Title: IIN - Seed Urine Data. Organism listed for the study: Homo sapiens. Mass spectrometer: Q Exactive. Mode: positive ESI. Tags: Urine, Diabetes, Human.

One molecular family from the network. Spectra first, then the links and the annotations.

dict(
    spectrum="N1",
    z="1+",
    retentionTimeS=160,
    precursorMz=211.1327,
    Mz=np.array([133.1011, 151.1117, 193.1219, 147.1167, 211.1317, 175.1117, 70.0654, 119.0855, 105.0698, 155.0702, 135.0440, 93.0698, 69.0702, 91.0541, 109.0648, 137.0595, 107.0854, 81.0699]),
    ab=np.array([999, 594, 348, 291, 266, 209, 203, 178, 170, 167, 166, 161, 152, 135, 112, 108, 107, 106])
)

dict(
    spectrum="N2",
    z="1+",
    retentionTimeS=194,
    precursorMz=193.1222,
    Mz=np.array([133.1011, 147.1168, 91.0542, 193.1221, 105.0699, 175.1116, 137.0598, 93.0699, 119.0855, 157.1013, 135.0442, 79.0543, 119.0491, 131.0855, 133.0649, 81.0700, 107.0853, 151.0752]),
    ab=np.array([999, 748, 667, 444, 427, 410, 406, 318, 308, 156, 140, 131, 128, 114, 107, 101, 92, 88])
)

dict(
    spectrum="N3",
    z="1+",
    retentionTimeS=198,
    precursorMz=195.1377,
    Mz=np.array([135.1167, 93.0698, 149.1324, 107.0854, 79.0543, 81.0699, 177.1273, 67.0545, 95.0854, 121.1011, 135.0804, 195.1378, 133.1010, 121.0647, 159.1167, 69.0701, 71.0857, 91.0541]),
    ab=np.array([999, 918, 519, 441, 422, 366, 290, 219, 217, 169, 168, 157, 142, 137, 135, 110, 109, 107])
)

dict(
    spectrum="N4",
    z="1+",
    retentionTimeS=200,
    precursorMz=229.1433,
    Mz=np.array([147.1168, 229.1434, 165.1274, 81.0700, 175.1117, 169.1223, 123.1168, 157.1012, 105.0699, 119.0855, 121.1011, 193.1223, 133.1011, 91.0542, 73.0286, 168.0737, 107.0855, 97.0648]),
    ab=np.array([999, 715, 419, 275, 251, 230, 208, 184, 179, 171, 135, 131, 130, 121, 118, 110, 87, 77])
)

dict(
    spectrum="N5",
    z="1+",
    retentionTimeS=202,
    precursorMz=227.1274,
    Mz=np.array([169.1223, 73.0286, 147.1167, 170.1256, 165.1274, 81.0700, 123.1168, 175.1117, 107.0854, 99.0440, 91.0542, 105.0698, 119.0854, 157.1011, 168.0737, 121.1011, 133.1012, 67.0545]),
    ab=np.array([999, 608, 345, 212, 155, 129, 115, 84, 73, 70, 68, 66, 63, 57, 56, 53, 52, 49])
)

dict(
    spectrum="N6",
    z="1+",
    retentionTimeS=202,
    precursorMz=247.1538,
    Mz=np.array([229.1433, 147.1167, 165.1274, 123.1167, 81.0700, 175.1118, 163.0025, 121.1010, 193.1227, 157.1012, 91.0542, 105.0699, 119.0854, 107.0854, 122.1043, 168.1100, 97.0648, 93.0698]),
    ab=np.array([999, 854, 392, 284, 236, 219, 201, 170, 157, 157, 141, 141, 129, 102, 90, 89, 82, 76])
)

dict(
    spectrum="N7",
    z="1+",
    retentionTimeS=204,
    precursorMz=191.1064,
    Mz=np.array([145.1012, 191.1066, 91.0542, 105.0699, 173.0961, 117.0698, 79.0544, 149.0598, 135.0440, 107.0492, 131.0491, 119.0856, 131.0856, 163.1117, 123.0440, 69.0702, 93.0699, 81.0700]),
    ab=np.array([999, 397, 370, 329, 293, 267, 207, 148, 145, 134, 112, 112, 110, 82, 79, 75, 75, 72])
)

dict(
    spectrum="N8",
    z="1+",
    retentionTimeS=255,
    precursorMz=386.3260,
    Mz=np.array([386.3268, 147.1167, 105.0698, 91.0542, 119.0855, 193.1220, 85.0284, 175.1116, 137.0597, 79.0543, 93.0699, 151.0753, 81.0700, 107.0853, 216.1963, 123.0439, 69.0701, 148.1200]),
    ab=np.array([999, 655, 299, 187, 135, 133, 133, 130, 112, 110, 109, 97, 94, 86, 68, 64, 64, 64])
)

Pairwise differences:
N4 = N5 +H2 (2.0159)
N6 = N4 +H2O (18.0105)
N8 = N4 +C10H23N (157.1828)
N8 = N2 +C10H27NO2 (193.2038)
N3 = N2 +H2 (2.0155)
N2 = N7 +H2 (2.0158)
N1 = N2 +H2O (18.0105)

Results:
N4: Tentative: FA 12:2;O2 (C12H20O4, [M+H]+). (fatty acid)
N5: Composition C12H19O4+; not identified further. May be an in-source fragment.
N6: Ion C12H23O5+, likely [M+H]+ of C12H22O5; structure open.
N8: Level 4: C22H44NO4+.
N2: Composition C12H17O2+; not identified further.
N3: Composition C12H19O2+; not identified further.
N7: Composition C12H15O2+; not identified further.
N1: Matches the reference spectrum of Jasmonic acid. Formula C12H18O3, ion [M+H]+, structure CCC=CCC1C(=O)CCC1CC(=O)O.
